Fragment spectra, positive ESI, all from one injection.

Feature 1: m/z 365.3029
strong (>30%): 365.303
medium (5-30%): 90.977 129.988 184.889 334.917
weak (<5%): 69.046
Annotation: Not annotated. Retention time: 486 s.

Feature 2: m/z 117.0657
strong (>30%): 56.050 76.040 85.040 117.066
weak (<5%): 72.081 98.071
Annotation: Composition C4H9N2O2+; not identified further. Confidence 1.00. Retention time: 706 s.
Assigned peaks: 117.066 C4H9N2O2+ precursor; 85.040 C3H5N2O+ (loss of CH4O); 76.040 C2H6NO2+ (loss of C2H3N); 56.050 C3H6N+ (loss of CH3NO2)

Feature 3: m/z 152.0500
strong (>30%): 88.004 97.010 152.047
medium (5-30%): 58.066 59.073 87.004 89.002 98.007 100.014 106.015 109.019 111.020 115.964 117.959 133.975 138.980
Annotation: Unassigned. Retention time: 475 s.

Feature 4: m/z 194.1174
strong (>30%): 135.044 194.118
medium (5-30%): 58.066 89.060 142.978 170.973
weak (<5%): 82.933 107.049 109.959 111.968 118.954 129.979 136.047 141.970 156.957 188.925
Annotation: Composition C11H16NO2+; not identified further. Confidence 0.99. Retention time: 738 s.
Ranked candidates: 4-[2-(methylamino)propyl]benzoic acid, CNC(C)Cc1ccc(C(=O)O)cc1 as [M+H]+ (0.06); 3,4-Methylenedioxy-N-methylamphetamine (MDMA), CNC(C)Cc1ccc2c(c1)OCO2 as [M+H]+ (0.06); (4-carboxyphenyl)methyl-trimethylazanium, C[N+](C)(C)Cc1ccc(C(=O)O)cc1 as [M]+ (0.05); other (0.83)
Assigned peaks: 194.118 C11H16NO2+ precursor; 135.044 C8H7O2+ (loss of C3H9N); 107.049 C7H7O+ (loss of C4H9NO); 58.066 C3H8N+

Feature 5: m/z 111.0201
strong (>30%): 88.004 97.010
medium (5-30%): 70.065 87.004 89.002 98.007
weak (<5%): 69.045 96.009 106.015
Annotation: Unknown. Retention time: 712 s.

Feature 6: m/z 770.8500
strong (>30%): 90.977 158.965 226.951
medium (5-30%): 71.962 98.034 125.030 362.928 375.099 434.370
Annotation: No annotation. Retention time: 568 s.

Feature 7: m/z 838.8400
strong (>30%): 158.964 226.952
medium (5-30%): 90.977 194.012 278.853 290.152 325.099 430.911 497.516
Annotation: No confident match or formula. Retention time: 513 s.

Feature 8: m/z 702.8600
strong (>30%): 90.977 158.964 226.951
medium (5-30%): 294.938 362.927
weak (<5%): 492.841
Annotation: No annotation. Retention time: 556 s.

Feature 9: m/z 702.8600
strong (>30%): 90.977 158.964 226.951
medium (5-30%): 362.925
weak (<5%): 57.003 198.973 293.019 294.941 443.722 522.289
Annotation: Not annotated. Retention time: 526 s.

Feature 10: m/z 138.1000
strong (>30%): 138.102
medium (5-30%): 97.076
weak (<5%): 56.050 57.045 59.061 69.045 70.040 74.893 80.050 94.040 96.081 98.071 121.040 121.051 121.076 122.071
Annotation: Composition C7H12N3+; not identified further. Confidence 0.92. Retention time: 706 s.
Assigned peaks: 138.102 C7H12N3+ precursor; 122.071 C6H8N3+ (loss of CH4); 121.076 C7H9N2+ (loss of NH3); 98.071 C4H8N3+ (loss of C3H4); 97.076 C5H9N2+ (loss of C2H3N); 96.081 C6H10N+ (loss of CH2N2); 94.040 C4H4N3+ (loss of C3H8); 80.050 C5H6N+ (loss of C2H6N2); 69.045 C3H5N2+ (loss of C4H7N); 59.061 C2H7N2+ (loss of C5H5N); 57.045 C2H5N2+ (loss of C5H7N); 56.050 C3H6N+ (loss of C4H6N2)

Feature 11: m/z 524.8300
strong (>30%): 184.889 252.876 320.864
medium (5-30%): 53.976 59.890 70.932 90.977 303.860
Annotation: Not annotated. Retention time: 470 s.

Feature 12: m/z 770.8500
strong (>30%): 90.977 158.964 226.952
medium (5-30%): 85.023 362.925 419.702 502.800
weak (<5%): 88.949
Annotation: No confident match or formula. Retention time: 538 s.

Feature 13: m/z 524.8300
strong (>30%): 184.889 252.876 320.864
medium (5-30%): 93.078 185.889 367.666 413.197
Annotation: No confident match or formula. Retention time: 501 s.

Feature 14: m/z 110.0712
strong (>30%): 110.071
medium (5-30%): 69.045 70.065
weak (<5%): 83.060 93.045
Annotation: Composition C5H8N3+; not identified further. Confidence 1.00. Retention time: 708 s.
Assigned peaks: 110.071 C5H8N3+ precursor; 93.045 C5H5N2+ (loss of NH3); 83.060 C4H7N2+ (loss of HCN); 70.065 C4H8N+ (loss of CN2); 69.045 C3H5N2+ (loss of C2H3N)

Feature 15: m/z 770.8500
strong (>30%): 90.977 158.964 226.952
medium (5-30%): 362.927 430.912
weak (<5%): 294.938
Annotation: Not annotated. Retention time: 709 s.

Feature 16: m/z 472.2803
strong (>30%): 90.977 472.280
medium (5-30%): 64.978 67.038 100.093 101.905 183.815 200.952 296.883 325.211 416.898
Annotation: Unknown. Retention time: 463 s.

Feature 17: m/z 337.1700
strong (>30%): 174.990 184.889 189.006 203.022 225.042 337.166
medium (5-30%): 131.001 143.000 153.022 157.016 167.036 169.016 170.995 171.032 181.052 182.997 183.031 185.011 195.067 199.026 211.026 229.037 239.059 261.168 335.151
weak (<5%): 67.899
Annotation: Unassigned. Retention time: 463 s.

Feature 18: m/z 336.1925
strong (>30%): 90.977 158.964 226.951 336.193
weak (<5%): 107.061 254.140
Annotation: Unassigned. Retention time: 710 s.

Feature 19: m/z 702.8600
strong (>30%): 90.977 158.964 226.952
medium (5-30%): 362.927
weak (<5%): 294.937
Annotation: No confident match or formula. Retention time: 709 s.

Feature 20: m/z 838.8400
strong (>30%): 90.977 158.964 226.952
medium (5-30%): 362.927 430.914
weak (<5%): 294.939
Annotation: Unassigned. Retention time: 709 s.

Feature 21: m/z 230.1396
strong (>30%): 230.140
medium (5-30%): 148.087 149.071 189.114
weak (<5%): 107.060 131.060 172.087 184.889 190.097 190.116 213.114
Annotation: Composition C12H16N5+; not identified further. Confidence 0.94. Retention time: 706 s.
Assigned peaks: 230.140 C12H16N5+ precursor; 213.114 C12H13N4+ (loss of NH3); 189.114 C10H13N4+ (loss of C2H3N); 172.087 C10H10N3+ (loss of C2H6N2); 148.087 C8H10N3+ (loss of C4H6N2)

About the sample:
Species: Homo sapiens
Acquired on: Q Exactive
Preparation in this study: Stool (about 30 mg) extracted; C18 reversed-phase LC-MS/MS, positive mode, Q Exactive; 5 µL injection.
Material: feces
Method: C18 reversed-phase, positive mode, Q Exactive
Clinical group: inflammatory bowel disease
Project: SEED - Hyperbaric
Keywords: stool
